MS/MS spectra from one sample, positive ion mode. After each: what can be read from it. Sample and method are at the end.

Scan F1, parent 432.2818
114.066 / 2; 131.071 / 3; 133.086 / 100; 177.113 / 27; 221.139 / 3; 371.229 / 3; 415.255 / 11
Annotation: Nonaethylene glycol, OCCOCCOCCOCCOCCOCCOCCOCCOCCO; C18H38O10, [M+NH4]+. No standard was run. Eluted at 2.4 min.
Peak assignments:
  415.255 C18H39O10+ (NH3 lost)
  177.113 C8H17O4+ (piece *CCOCCOCCOCCO)
  133.086 C6H13O3+ (piece *CCOCCOCCO)
Structure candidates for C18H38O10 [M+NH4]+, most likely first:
  Nonaethylene glycol, OCCOCCOCCOCCOCCOCCOCCOCCOCCO, p=0.92
  other, p=0.08

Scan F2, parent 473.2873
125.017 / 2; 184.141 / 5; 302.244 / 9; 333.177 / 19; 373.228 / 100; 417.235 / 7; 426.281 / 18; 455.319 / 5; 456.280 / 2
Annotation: No annotation. Eluted at 3.2 min.

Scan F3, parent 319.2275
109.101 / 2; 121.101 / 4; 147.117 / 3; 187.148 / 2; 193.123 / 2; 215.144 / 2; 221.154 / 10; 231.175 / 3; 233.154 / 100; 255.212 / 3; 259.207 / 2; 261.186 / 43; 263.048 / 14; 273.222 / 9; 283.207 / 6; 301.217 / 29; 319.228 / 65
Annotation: Ion formula C20H31O3+; adduct and structure open. Eluted at 4.8 min.
Peak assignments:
  319.228 precursor
  301.217 C20H29O2+ (H2O lost)
  283.207 C20H27O+ (2 H2O lost)
  273.222 C19H29O+ (CH2O2 lost)
  261.186 C17H25O2+ (C3H6O lost)
  233.154 C15H21O2+ (C5H10O lost)
  221.154 C14H21O2+ (C6H10O lost)
  121.101 C9H13+ (C11H18O3 lost)

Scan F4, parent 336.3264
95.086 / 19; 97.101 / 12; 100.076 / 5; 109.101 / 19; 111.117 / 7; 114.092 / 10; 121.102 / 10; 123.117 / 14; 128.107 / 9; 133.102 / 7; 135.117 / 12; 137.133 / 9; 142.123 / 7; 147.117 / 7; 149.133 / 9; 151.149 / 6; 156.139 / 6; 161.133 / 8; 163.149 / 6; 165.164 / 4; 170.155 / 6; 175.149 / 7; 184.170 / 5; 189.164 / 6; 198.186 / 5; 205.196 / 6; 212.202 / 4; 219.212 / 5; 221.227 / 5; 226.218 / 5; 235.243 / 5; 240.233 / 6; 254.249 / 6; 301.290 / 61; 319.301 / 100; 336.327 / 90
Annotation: Ion formula C22H42NO+; adduct and structure open. Eluted at 7.6 min.
Peak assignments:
  336.327 precursor
  319.301 C22H39O+ (NH3 lost)
  301.290 C22H37+ (H2O + NH3 lost)
  254.249 C16H32NO+ (C6H10 lost)
  240.233 C15H30NO+ (C7H12 lost)
  235.243 C17H31+ (C5H11NO lost)
  226.218 C14H28NO+ (C8H14 lost)
  221.227 C16H29+ (C6H13NO lost)
  219.212 C16H27+ (C6H15NO lost)
  212.202 C13H26NO+ (C9H16 lost)
  205.196 C15H25+ (C7H17NO lost)
  198.186 C12H24NO+ (C10H18 lost)
  184.170 C11H22NO+ (C11H20 lost)
  175.149 C13H19+ (C9H23NO lost)
  170.155 C10H20NO+ (C12H22 lost)
  165.164 C12H21+ (C10H21NO lost)
  163.149 C12H19+ (C10H23NO lost)
  161.133 C12H17+ (C10H25NO lost)
  156.139 C9H18NO+ (C13H24 lost)
  151.149 C11H19+ (C11H23NO lost)
  149.133 C11H17+ (C11H25NO lost)
  147.117 C11H15+ (C11H27NO lost)
  142.123 C8H16NO+ (C14H26 lost)
  137.133 C10H17+ (C12H25NO lost)
  135.117 C10H15+
  133.102 C10H13+
  128.107 C7H14NO+
  123.117 C9H15+
  121.102 C9H13+
  114.092 C6H12NO+
  111.117 C8H15+
  109.101 C8H13+
  100.076 C5H10NO+
  97.101 C7H13+
  95.086 C7H11+

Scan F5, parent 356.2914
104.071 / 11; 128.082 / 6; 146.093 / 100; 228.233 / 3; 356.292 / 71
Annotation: Ion C19H38N3O3+, likely [M+H]+ of C19H37N3O3; structure open. Eluted at 8.1 min.
Peak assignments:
  356.292 precursor
  146.093 C5H12N3O2+
  128.082 C5H10N3O+
  104.071 C4H10NO2+
Structure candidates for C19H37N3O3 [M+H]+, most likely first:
  CCCCCCCCCCCCCC(=O)NC(=N)N(C)CC(=O)OC (in silico), p=0.15
  other, p=0.85

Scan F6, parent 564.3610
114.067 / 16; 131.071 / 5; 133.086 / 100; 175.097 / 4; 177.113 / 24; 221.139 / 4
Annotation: dodecaethylene glycol, OCCOCCOCCOCCOCCOCCOCCOCCOCCOCCOCCOCCO; C24H50O13, [M+NH4]+. No standard was run. Eluted at 2.4 min.
Peak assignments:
  221.139 C10H21O5+ (piece *CCOCCOCCOCCOCCO)
  177.113 C8H17O4+ (piece *CCOCCOCCOCCO)
  175.097 C8H15O4+
  133.086 C6H13O3+ (piece *CCOCCOCCO)
  131.071 C6H11O3+
Structure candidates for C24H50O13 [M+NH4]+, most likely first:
  dodecaethylene glycol, OCCOCCOCCOCCOCCOCCOCCOCCOCCOCCOCCOCCO, p=0.92
  other, p=0.08

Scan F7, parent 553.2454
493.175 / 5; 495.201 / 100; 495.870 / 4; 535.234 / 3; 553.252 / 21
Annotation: Level 4: C25H29FN10O4 | [M+H]+. Eluted at 4.0 min.
Peak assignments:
  495.201 C22H24FN10O3+ (C3H6O lost)
  493.175 C23H22FN8O4+ (C2H8N2 lost)

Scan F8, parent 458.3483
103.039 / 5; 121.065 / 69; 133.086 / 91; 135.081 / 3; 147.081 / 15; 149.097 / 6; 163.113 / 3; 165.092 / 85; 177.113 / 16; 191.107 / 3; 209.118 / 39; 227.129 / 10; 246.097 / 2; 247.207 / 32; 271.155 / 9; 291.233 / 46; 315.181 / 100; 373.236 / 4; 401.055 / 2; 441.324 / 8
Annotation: Ion C25H48NO6+, likely [M+NH4]+ of C25H44O6; structure open. Eluted at 6.9 min.
Peak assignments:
  441.324 C25H45O6+ (NH3 lost)
  315.181 C16H27O6+ (C9H21N lost)
  271.155 C14H23O5+ (C11H25NO lost)
  247.207 C17H27O+
  227.129 C12H19O4+
  209.118 C12H17O3+
  165.092 C10H13O2+
  149.097 C10H13O+
  147.081 C10H11O+
  121.065 C8H9O+
  103.039 C4H7O3+
Structure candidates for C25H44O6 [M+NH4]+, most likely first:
  CCCCCCC(C)(C)c1ccc(OCCOCCOCCOCCOCCO)cc1, p=0.43
  CCCCCCCCCc1ccc(OCCOCCOCCOCCOCCO)cc1, p=0.11
  CCCCCC(C)(CC)c1ccc(OCCOCCOCCOCCOCCO)cc1, p=0.04
  CCC(C)CCC(CC)c1ccc(OCCOCCOCCOCCOCCO)cc1, p=0.04
  other, p=0.38

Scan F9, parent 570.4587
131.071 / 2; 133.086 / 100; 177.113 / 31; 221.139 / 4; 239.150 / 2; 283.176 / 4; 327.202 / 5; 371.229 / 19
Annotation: Ion C29H64NO9+, likely [M+NH4]+ of C29H60O9; structure open. Likely class: Organooxygen compounds. Eluted at 7.5 min.
Peak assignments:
  371.229 C16H35O9+ (C13H29N lost)
  327.202 C14H31O8+
  283.176 C12H27O7+
  221.139 C10H21O5+
  177.113 C8H17O4+
  133.086 C6H13O3+
Structure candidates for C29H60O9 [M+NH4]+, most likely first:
  CCCCCCCCCCCC(C)OCCOCCOCCOCCOCCOCCOCCOCCO, p=0.27
  CCCCCCCCCCCCCOCCOCCOCCOCCOCCOCCOCCOCCO, p=0.18
  other, p=0.55

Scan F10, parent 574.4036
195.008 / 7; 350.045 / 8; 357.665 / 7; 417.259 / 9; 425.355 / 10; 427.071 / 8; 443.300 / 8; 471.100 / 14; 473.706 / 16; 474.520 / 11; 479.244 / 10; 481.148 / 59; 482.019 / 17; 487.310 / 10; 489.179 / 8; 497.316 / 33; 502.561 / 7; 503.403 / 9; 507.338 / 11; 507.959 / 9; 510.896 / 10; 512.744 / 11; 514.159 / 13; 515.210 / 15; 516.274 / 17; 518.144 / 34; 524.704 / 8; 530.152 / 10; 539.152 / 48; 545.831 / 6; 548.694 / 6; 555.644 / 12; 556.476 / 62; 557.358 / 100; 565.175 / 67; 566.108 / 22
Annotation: Not annotated. Eluted at 5.5 min.

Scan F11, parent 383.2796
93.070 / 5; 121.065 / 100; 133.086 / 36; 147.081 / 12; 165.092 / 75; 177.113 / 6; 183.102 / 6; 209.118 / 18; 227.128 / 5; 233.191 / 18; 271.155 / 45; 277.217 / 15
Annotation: Ion formula C22H39O5+; adduct and structure open. Likely class: Benzene and substituted derivatives. Eluted at 6.2 min.
Peak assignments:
  277.217 C18H29O2+ (C4H10O3 lost)
  271.155 C14H23O5+ (C8H16 lost)
  233.191 C16H25O+ (C6H14O4 lost)
  227.128 C12H19O4+ (C10H20O lost)
  209.118 C12H17O3+ (C10H22O2 lost)
  183.102 C10H15O3+
  165.092 C10H13O2+
  147.081 C10H11O+
  121.065 C8H9O+
  93.070 C7H9+

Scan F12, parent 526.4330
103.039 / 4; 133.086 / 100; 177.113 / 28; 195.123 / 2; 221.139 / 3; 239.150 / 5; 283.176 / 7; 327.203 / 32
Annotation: Ion C27H60NO8+, likely [M+NH4]+ of C27H56O8; structure open. Likely class: Organooxygen compounds. Eluted at 7.6 min.
Peak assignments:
  327.203 C14H31O8+ (C13H29N lost)
  283.176 C12H27O7+
  239.150 C10H23O6+
Structure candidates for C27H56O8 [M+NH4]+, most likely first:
  CCCCCCCCCCCCCOCCOCCOCCOCCOCCOCCOCCO, p=0.17
  CCCCCCCCCCCC(C)OCCOCCOCCOCCOCCOCCOCCO (in silico), p=0.09
  other, p=0.74

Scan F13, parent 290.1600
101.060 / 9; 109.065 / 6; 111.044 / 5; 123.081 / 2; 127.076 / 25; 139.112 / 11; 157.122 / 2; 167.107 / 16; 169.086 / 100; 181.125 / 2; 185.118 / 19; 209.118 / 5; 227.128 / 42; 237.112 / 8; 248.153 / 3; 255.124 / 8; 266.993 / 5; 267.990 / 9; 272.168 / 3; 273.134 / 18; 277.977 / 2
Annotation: Ion formula C13H24NO6+; adduct and structure open. Eluted at 1.6 min.
Peak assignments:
  273.134 C13H21O6+ (NH3 lost)
  255.124 C13H19O5+ (H2O + NH3 lost)
  237.112 C13H17O4+ (2 H2O + NH3 lost)
  227.128 C12H19O4+ (CH5NO2 lost)
  209.118 C12H17O3+ (CH7NO3 lost)
  185.118 C10H17O3+ (C3H7NO3 lost)
  169.086 C9H13O3+ (C4H11NO3 lost)
  167.107 C10H15O2+ (C3H9NO4 lost)
  139.112 C9H15O+ (C4H9NO5 lost)
  127.076 C7H11O2+ (C6H13NO4 lost)
  111.044 C6H7O2+ (C7H17NO4 lost)
  109.065 C7H9O+ (C6H15NO5 lost)
  101.060 C5H9O2+ (C8H15NO4 lost)

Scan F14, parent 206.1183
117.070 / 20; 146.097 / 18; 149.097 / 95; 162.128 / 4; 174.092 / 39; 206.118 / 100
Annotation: Ion formula C12H16NO2+; adduct and structure open. Eluted at 3.2 min.
Peak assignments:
  206.118 precursor
  174.092 C11H12NO+ (CH4O lost)
  162.128 C11H16N+ (CO2 lost)
  149.097 C10H13O+ (C2H3NO lost)
  146.097 C10H12N+ (C2H4O2 lost)
  117.070 C9H9+ (C3H7NO2 lost)

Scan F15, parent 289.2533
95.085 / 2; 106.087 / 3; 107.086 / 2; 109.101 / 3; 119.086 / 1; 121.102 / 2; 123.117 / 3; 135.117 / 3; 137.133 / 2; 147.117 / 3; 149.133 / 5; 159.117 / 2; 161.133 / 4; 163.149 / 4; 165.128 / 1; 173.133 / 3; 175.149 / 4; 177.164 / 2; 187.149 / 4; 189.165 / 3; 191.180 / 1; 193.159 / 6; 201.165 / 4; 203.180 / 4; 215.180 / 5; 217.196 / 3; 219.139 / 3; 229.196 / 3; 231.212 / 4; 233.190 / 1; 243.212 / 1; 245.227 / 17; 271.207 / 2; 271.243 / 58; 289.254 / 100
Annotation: Ion formula C20H33O+; adduct and structure open. Eluted at 7.3 min.
Peak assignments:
  289.254 precursor
  271.243 C20H31+ (H2O lost)
  245.227 C18H29+ (C2H4O lost)
  231.212 C17H27+ (C3H6O lost)
  229.196 C17H25+ (C3H8O lost)
  217.196 C16H25+ (C4H8O lost)
  215.180 C16H23+ (C4H10O lost)
  203.180 C15H23+ (C5H10O lost)
  201.165 C15H21+ (C5H12O lost)
  193.159 C13H21O+ (C7H12 lost)
  189.165 C14H21+ (C6H12O lost)
  187.149 C14H19+ (C6H14O lost)
  175.149 C13H19+ (C7H14O lost)
  173.133 C13H17+ (C7H16O lost)
  163.149 C12H19+ (C8H14O lost)
  161.133 C12H17+ (C8H16O lost)
  149.133 C11H17+ (C9H16O lost)
  147.117 C11H15+ (C9H18O lost)
  135.117 C10H15+ (C10H18O lost)
  123.117 C9H15+ (C11H18O lost)
  109.101 C8H13+ (C12H20O lost)

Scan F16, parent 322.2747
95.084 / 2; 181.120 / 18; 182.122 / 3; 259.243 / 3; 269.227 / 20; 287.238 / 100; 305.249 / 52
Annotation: Ion C20H36NO2+, likely [M+NH4]+ of C20H32O2; structure open. Eluted at 6.7 min.
Peak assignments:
  305.249 C20H33O2+ (NH3 lost)
  287.238 C20H31O+ (H2O + NH3 lost)
  269.227 C20H29+ (2 H2O + NH3 lost)

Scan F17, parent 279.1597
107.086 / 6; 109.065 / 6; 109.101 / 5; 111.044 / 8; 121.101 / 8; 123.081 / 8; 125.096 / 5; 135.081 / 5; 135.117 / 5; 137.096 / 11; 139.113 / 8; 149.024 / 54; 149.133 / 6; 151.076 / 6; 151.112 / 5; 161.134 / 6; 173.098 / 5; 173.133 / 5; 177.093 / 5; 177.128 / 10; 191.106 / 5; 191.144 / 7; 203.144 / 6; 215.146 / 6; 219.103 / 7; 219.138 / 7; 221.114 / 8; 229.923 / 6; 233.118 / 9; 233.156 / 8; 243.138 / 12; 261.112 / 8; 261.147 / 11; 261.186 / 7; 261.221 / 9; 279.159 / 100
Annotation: Ion C16H23O4+, likely [M+H]+ of C16H22O4; structure open. Eluted at 1.7 min.
Peak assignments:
  279.159 precursor
  243.138 C16H19O2+ (2 H2O lost)
  233.118 C14H17O3+ (C2H6O lost)
  219.138 C14H19O2+ (C2H4O2 lost)
  203.144 C14H19O+ (C2H4O3 lost)
  191.144 C13H19O+ (C3H4O3 lost)
  191.106 C12H15O2+ (C4H8O2 lost)
  177.128 C12H17O+ (C4H6O3 lost)
  173.133 C13H17+ (C3H6O4 lost)
  161.134 C12H17+ (C4H6O4 lost)
  151.112 C10H15O+ (C6H8O3 lost)
  151.076 C9H11O2+ (C7H12O2 lost)
  149.133 C11H17+ (C5H6O4 lost)
  149.024 C8H5O3+ (C8H18O lost)
  139.113 C9H15O+ (C7H8O3 lost)
  137.096 C9H13O+ (C7H10O3 lost)
  135.117 C10H15+ (C6H8O4 lost)
  135.081 C9H11O+ (C7H12O3 lost)
  125.096 C8H13O+ (C8H10O3 lost)
  123.081 C8H11O+ (C8H12O3 lost)
  121.101 C9H13+ (C7H10O4 lost)
  111.044 C6H7O2+ (C10H16O2 lost)
  109.101 C8H13+ (C8H10O4 lost)
  109.065 C7H9O+ (C9H14O3 lost)
  107.086 C8H11+ (C8H12O4 lost)
Structure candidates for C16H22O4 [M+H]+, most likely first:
  Dibutyl phthalate, CCCCOC(=O)c1ccccc1C(=O)OCCCC, p=0.12
  Octyl hydrogen phthalate, CCCCCCCCOC(=O)c1ccccc1C(=O)O, p=0.04
  other, p=0.84

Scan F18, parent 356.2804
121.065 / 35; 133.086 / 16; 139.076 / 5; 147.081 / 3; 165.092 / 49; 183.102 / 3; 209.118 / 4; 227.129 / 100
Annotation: Ion formula C20H38NO4+; adduct and structure open. Eluted at 6.2 min.
Peak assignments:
  227.129 C12H19O4+ (C8H19N lost)
  165.092 C10H13O2+ (C10H25NO2 lost)
  139.076 C8H11O2+
  121.065 C8H9O+

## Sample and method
Sample origin: Homo sapiens
Acquired on: LTQ Velos ETD
Preparation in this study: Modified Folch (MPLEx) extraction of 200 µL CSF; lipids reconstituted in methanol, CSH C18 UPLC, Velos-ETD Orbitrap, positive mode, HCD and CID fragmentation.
Method: lipidomics LC-MS/MS positive mode
Material: cerebrospinal fluid
Clinical group: reference population (no known metabolic disease)
Title: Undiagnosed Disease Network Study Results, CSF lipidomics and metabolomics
